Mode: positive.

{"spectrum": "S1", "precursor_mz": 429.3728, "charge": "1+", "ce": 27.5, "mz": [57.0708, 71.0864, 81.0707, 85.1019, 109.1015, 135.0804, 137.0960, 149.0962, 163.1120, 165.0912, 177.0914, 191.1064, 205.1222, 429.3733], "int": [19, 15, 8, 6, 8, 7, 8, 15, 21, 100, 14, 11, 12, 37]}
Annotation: The ion is C29H49O2+. Class: Prenol lipids. (p = 0.99).
Chance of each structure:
- Cc1c(C)c2c(c(C)c1O)C=CC(C)(CCCC(C)CCCC(C)CCCC(C)C)O2 as [M+H]+: 12%
- Tocopherylquinone, CC1=C(C)C(=O)C(CCC(C)(O)CCCC(C)CCCC(C)CCCC(C)C)=C(C)C1=O as [M+H-H2O]+: 9%
- Cc1c(C)c2c(c(C)c1O)CCC(C)(CCCC(C)CCCC(C)CCCC(C)(C)O)O2 as [M+H-H2O]+: 4%
- 13-hydroxy-alpha-tocopherol, Cc1c(C)c2c(c(C)c1O)CCC(C)(CCCC(C)CCCC(C)CCCC(C)CO)O2 as [M+H-H2O]+: 3%
- other: 72%

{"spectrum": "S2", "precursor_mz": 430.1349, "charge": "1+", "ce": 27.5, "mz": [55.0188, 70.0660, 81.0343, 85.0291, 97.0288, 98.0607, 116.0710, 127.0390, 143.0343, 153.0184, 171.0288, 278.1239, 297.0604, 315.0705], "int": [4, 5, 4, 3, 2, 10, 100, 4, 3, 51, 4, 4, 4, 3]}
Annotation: The ion is C18H24NO11+. Class: Benzene and substituted derivatives. (p = 0.96).

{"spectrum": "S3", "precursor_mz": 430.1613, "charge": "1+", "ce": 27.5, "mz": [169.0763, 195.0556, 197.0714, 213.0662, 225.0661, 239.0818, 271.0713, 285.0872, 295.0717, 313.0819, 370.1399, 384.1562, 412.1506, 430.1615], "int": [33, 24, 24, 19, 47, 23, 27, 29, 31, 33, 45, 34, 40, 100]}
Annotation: Likely formula C21H23N3O7 ([M+H]+, ion C21H24N3O7+). Class: Harmala alkaloids. (p = 0.99).

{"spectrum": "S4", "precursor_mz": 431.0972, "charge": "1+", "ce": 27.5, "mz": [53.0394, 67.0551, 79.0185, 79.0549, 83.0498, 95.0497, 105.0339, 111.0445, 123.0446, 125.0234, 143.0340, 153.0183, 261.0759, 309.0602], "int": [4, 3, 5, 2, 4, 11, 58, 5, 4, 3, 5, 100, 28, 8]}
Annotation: The ion is C21H19O10+. (p = 0.93).

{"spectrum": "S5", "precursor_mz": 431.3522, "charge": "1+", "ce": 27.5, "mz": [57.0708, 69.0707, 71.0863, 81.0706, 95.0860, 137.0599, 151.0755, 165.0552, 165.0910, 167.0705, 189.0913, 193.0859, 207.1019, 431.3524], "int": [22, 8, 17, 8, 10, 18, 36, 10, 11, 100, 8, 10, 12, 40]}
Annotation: The ion is C28H47O3+. (p = 0.99).

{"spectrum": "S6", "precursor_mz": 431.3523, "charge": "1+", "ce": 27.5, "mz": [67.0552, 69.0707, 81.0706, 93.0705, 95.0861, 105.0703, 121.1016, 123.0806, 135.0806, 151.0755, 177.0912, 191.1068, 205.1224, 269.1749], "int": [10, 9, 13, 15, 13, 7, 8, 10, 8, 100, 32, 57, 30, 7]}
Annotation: The ion is C28H47O3+. Class: Prenol lipids. (p = 1.00).

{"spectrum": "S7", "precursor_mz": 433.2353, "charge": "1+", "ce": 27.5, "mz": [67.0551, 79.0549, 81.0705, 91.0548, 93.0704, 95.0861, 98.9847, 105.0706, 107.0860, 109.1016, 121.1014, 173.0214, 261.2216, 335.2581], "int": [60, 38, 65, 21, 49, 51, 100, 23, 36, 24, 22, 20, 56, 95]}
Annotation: Likely formula C21H37O7P ([M+H]+, ion C21H38O7P+). Class: Glycerophospholipids. (p = 0.92).

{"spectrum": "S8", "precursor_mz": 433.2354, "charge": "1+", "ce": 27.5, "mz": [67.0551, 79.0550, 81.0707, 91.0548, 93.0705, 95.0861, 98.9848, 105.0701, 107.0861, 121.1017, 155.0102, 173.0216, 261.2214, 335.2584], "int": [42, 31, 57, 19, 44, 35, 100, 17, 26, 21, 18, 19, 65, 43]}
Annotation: Likely formula C21H37O7P ([M+H]+, ion C21H38O7P+). Class: Glycerophospholipids. (p = 0.92).

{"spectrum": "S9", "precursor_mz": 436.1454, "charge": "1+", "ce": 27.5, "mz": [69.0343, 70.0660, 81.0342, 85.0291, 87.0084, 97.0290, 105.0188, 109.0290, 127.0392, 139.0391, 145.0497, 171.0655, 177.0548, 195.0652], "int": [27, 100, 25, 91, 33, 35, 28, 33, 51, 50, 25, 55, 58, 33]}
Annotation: The ion is C17H26NO12+. (p = 0.99).

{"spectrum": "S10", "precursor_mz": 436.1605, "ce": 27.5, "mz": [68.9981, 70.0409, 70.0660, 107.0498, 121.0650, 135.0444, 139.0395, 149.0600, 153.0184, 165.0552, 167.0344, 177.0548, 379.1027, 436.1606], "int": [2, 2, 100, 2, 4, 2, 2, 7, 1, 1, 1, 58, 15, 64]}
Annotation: No confident match or formula.

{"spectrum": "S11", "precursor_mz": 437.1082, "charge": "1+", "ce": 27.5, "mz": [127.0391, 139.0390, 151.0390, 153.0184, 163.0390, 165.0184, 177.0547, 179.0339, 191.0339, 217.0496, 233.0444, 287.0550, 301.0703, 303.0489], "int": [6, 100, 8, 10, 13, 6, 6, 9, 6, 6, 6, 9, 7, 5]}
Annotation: Likely formula C20H20O11 ([M+H]+, ion C20H21O11+). (p = 0.95).
Chance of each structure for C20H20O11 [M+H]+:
- Oc1cc(O)c2c(c1)OC(c1cc(O)c(O)c(O)c1)C(OC1OCC(O)C(O)C1O)=C2: 19%
- OCC1OC(OC2=C(c3cc(O)c(O)c(O)c3)OC3C=C(O)C=C(O)C3=C2)C(O)C1O: 5%
- other: 76%

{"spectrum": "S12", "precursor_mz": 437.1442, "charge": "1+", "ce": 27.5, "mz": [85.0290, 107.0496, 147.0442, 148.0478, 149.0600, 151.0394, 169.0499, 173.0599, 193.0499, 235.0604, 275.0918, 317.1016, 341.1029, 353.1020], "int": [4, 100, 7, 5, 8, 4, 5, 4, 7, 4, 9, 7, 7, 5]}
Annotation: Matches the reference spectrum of Phloridzin. Formula C21H24O10, ion [M+H]+, structure O=C(CCc1ccc(O)cc1)c1c(O)cc(O)cc1OC1OC(CO)C(O)C(O)C1O. Isomers are not excluded.

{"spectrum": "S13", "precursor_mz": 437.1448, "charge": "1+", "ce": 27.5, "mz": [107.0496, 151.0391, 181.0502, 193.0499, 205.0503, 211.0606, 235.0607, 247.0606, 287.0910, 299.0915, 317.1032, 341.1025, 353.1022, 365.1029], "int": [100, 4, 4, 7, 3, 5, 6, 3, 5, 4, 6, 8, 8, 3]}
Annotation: Level 2: Nothofagin | C21H24O10 | [M+H]+ | O=C(CCc1ccc(O)cc1)c1c(O)cc(O)c(C2OC(CO)C(O)C(O)C2O)c1O Alternative with the same formula: Phloridzin (O=C(CCc1ccc(O)cc1)c1c(O)cc(O)cc1OC1OC(CO)C(O)C(O)C1O). Compound class: Phenylpropanoids and polyketides / Linear 1,3-diarylpropanoids.

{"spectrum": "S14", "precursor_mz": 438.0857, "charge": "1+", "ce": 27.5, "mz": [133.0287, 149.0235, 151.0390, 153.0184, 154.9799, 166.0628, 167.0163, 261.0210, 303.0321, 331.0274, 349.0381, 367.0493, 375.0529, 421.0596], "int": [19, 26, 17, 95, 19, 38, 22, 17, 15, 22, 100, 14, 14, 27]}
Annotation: Tentative composition C19H20NO9S+. (p = 0.89).

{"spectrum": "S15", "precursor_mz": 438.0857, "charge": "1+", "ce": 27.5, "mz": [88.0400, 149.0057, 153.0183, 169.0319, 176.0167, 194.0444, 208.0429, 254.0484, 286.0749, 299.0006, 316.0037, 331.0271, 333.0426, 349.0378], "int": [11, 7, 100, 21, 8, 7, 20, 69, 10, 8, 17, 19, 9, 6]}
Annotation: The ion is C19H20NO9S+. (p = 0.97).

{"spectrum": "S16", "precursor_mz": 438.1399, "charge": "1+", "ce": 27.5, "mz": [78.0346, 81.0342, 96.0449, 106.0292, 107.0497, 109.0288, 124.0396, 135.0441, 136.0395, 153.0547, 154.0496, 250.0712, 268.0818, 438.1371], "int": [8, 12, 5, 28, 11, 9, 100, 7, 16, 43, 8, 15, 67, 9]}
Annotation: The ion is C20H24NO10+. Class: Organooxygen compounds. (p = 0.93).

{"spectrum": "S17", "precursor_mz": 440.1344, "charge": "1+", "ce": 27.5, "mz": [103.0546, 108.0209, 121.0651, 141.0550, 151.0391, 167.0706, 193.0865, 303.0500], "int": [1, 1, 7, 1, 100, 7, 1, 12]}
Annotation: Formula only (level 4): ion C23H22NO8+; adduct uncertain.

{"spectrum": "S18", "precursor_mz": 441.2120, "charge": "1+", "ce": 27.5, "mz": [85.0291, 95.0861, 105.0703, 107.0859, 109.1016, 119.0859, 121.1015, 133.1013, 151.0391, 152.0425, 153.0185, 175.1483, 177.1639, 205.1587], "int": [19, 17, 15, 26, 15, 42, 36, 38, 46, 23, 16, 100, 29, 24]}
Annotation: The ion is C22H33O9+. (p = 0.97).

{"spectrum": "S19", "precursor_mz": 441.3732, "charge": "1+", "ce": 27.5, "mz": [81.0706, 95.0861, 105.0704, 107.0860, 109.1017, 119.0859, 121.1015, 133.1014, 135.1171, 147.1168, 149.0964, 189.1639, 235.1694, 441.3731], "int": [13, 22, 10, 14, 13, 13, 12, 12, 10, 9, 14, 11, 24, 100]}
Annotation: Likely formula C30H48O2 ([M+H]+, ion C30H49O2+). Class: Prenol lipids. (p = 0.81).
Chance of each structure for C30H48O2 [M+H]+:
- allobetulone, CC1(C)CCC23CCC4(C)C(CCC5C6(C)CCC(=O)C(C)(C)C6CCC54C)C2C1OC3: 8%
- Canophyllal, CC1C(=O)CCC2C1(C)CCC1C2(C)CCC2(C)C3CC(C)(C)CCC3(C=O)CCC12C: 6%
- other: 86%

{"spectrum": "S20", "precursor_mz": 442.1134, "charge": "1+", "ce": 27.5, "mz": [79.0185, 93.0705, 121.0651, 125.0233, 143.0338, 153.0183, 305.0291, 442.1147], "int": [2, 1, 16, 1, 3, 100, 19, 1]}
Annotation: The ion is C22H20NO9+. (p = 0.95).

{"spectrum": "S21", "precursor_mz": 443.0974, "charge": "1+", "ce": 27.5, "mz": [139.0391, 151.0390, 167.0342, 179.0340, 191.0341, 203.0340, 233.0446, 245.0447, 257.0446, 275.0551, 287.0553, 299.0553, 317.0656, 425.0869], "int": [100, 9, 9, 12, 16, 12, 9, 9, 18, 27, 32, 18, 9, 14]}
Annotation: The ion is C22H19O10+. (p = 1.00).

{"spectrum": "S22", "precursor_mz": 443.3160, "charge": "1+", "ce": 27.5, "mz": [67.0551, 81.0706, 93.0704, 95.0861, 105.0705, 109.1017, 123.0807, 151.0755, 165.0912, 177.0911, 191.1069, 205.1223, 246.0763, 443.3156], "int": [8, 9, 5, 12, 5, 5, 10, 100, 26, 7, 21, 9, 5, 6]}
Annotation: The ion is C28H43O4+. (p = 0.99).

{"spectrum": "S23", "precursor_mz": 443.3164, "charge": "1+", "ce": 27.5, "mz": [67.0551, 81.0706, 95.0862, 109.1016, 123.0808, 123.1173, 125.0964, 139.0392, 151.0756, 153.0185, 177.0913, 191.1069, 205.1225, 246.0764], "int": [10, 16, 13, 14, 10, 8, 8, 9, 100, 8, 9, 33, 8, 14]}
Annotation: The ion is C28H43O4+. Class: Prenol lipids. (p = 0.99).

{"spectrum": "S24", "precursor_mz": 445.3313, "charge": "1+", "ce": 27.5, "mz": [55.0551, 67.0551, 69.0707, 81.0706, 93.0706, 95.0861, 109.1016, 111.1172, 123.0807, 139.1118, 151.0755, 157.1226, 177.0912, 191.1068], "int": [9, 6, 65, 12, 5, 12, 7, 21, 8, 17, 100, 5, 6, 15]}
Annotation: The ion is C28H45O4+. (p = 1.00).

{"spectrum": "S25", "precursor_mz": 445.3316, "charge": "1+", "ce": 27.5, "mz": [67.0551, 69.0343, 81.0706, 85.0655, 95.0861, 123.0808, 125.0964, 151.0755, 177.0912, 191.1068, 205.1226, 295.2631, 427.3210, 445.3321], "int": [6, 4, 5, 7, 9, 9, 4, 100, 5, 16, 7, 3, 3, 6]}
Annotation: The ion is C28H45O4+. (p = 0.98).

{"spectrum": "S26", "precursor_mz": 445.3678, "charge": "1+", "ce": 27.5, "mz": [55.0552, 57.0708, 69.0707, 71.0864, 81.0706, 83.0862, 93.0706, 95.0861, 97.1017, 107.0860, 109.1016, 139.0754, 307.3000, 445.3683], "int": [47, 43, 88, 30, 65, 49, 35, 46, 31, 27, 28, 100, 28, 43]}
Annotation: The ion is C29H49O3+. (p = 0.98).
Chance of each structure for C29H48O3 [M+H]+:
- Cc1c(C)c2c(c(C=O)c1O)CCC(C)(CCCC(C)CCCC(C)CCCC(C)C)O2: 8%
- CC(=CCC1=C(C)C(=O)C2(C)OC2(C)C1=O)CCCC(C)CCCC(C)CCCC(C)C: 4%
- other: 88%

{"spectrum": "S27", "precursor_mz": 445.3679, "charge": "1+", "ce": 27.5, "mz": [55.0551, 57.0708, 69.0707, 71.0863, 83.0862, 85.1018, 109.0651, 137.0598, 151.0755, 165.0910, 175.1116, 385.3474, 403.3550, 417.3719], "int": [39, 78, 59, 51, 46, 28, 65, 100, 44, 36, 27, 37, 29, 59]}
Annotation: The ion is C29H49O3+. Class: Prenol lipids. (p = 0.96).
Chance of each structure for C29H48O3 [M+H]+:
- Cc1c(OC=O)cc2c(c1C)OC(C)(CCCC(C)CCCC(C)CCCC(C)C)CC2: 8%
- Cc1cc2c(c(C)c1OC=O)CCC(C)(CCCC(C)CCCC(C)CCCC(C)C)O2: 5%
- CC(=O)Oc1cc(C)c2c(c1)CCC(C)(CCCC(C)CCCC(C)CCCC(C)C)O2: 4%
- Cc1c(C)c2c(c(C=O)c1O)CCC(C)(CCCC(C)CCCC(C)CCCC(C)C)O2: 4%
- other: 79%

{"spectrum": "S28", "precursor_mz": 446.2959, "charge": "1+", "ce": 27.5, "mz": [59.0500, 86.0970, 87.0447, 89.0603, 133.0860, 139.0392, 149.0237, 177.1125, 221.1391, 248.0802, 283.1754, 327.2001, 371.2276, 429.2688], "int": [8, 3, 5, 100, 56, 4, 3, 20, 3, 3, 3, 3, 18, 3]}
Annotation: Likely formula C19H40O10 ([M+NH4]+, ion C19H44NO10+). Class: Organooxygen compounds. (p = 0.97).
Chance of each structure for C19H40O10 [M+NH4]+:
- CC(O)COCCOCCOCCOCCOCCOCCOCCOCCO: 27%
- CC(CO)OCCOCCOCCOCCOCCOCCOCCOCCO (in silico): 9%
- nonaethylene glycol monomethyl ether, COCCOCCOCCOCCOCCOCCOCCOCCOCCO: 7%
- OCCCOCCOCCOCCOCCOCCOCCOCCOCCO (in silico): 4%
- other: 53%

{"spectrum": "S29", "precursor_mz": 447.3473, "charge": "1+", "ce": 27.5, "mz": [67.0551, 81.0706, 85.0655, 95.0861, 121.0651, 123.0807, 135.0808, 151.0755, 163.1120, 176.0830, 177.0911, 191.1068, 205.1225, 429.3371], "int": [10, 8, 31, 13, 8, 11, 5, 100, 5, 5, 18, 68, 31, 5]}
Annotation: The ion is C28H47O4+. (p = 1.00).

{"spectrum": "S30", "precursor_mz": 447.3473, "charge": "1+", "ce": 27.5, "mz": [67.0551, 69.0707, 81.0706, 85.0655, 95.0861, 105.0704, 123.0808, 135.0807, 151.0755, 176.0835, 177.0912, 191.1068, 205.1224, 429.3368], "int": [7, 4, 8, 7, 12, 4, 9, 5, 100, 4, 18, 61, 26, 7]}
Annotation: The ion is C28H47O4+. Class: Prenol lipids. (p = 1.00).

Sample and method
Source given for the study: Calliandra haematocephala
Mass spectrometer: Q Exactive
Study: Reference metabolome of Calliandra haematocephala, several tissues, redundant spectra removed
